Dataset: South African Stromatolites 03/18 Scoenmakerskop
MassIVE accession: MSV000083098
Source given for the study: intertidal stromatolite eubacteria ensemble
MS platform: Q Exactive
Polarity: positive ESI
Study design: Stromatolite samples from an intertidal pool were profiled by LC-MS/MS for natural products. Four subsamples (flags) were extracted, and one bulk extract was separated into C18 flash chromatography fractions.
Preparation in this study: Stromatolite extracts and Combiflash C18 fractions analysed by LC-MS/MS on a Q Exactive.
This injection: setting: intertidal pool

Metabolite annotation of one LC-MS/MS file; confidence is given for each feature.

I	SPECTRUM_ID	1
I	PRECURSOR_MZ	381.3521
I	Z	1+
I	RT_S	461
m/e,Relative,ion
381.3522,100,C28H45+ precursor
311.2727,11,C23H35+ (C5H10 lost)
297.2579,21,C22H33+ (C6H12 lost)
255.2110,23,C19H27+
241.1957,11,C18H25+
229.1949,8,C17H25+
227.1805,7,C17H23+
215.1796,12,C16H23+
213.1644,10,C16H21+
203.1795,10,C15H23+
201.1640,17,C15H21+
199.1483,7,C15H19+
189.1641,10,C14H21+
187.1479,14,C14H19+
175.1484,11,C13H19+
173.1327,21,C13H17+
163.1481,8,C12H19+
161.1326,30,C12H17+
159.1171,23,C12H15+
149.1326,16,C11H17+
147.1169,35,C11H15+
145.1015,14,C11H13+
135.1169,22,C10H15+
133.1012,16,C10H13+
125.1326,17,C9H17+
123.1171,11,C9H15+
121.1015,12,C9H13+
119.0856,9,C9H11+
109.1013,23,C8H13+
107.0857,16,C8H11+
105.0700,8,C8H9+
97.1012,7,C7H13+
95.0856,32,C7H11+
93.0699,10,C7H9+
83.0858,41,C6H11+
81.0701,30,C6H9+
Assignment: Composition C28H45+; not identified further. Likely class: Steroids and steroid derivatives.

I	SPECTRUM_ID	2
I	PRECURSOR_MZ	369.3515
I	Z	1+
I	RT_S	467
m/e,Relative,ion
369.3519,100,C27H45+ precursor
259.2421,10,C19H31+
257.2268,6,C19H29+
247.2422,6,C18H31+
245.2269,4,C18H29+
243.2109,9,C18H27+
233.2271,6,C17H29+
229.1956,7,C17H25+
219.2101,4,C16H27+
215.1802,13,C16H23+
203.1798,9,C15H23+
189.1636,12,C14H21+
187.1484,6,C14H19+
177.1635,5,C13H21+
175.1483,21,C13H19+
163.1481,6,C12H19+
161.1328,51,C12H17+
149.1325,17,C11H17+
147.1169,55,C11H15+
137.1326,6,C10H17+
135.1168,37,C10H15+
133.1009,15,C10H13+
123.1168,18,C9H15+
121.1009,15,C9H13+
119.0856,10,C9H11+
111.1170,10,C8H15+
109.1013,34,C8H13+
107.0856,13,C8H11+
105.0699,8,C8H9+
97.1013,9,C7H13+
95.0857,34,C7H11+
93.0700,8,C7H9+
91.0544,6,C7H7+
85.1012,5,C6H13+
83.0858,14,C6H11+
81.0701,32,C6H9+
Assignment: Composition C27H45+; not identified further. Likely class: Steroids and steroid derivatives.

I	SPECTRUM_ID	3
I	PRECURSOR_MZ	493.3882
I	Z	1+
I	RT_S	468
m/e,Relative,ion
493.3892,86,C30H53O5+ precursor
475.3789,6,C30H51O4+ (H2O lost)
401.3423,8,C27H45O2+ (C3H8O3 lost)
265.2524,6,C18H33O+
173.1171,21,C9H17O3+
155.1068,7,C9H15O2+
149.1326,6,C11H17+
137.1331,4,C10H17+
137.0962,5,C9H13O+
135.1170,10,C10H15+
133.1010,5,C10H13+
123.1169,7,C9H15+
121.1010,10,C9H13+
119.0858,8,C9H11+
111.1169,5,C8H15+
109.1013,100,C8H13+
107.0858,6,C8H11+
97.1012,11,C7H13+
95.0856,34,C7H11+
93.0700,10,C7H9+
91.0546,7,C7H7+
83.0857,20,C6H11+
81.0701,32,C6H9+
79.0544,4,C6H7+
Assignment: Composition C30H53O5+; not identified further.

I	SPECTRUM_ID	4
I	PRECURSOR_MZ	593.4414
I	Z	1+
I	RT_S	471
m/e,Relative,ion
593.4417,43,C35H61O7+ precursor
267.1594,100,C15H23O4+
249.1488,66,C15H21O3+
231.1383,9,C15H19O2+
221.1539,12,C14H21O2+
213.1275,14,C15H17O+
203.1432,20,C14H19O+
185.1325,13,C14H17+
175.1482,11,C13H19+
161.0964,5,C11H13O+
137.0598,99,C8H9O2+
125.0597,9,C7H9O2+
119.0857,5,C9H11+
111.0441,12,C6H7O2+
109.1013,8,C8H13+
107.0856,12,C8H11+
95.0856,11,C7H11+
85.1013,5,C6H13+
83.0858,4,C6H11+
81.0701,10,C6H9+
Assignment: Ion formula probably C35H61O7+.

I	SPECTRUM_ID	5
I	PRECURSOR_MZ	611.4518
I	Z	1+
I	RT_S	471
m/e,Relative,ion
593.4414,12,C35H61O7+ (H2O lost)
561.4152,52,C34H57O6+ (CH6O2 lost)
323.1855,9,C18H27O5+
313.2739,100,C19H37O3+
267.1593,71,C15H23O4+
249.1487,45,C15H21O3+
231.1382,7,C15H19O2+
221.1537,8,C14H21O2+
213.1275,10,C15H17O+
203.1431,14,C14H19O+
185.1325,10,C14H17+
175.1482,9,C13H19+
137.0598,75,C8H9O2+
125.0598,4,C7H9O2+
111.0441,10,C6H7O2+
109.1012,9,C8H13+
107.0856,10,C8H11+
95.0856,13,C7H11+
85.1013,8,C6H13+
83.0857,6,C6H11+
81.0701,10,C6H9+
Assignment: Ion C35H63O8+, likely [M+H]+ of C35H62O8; structure open.
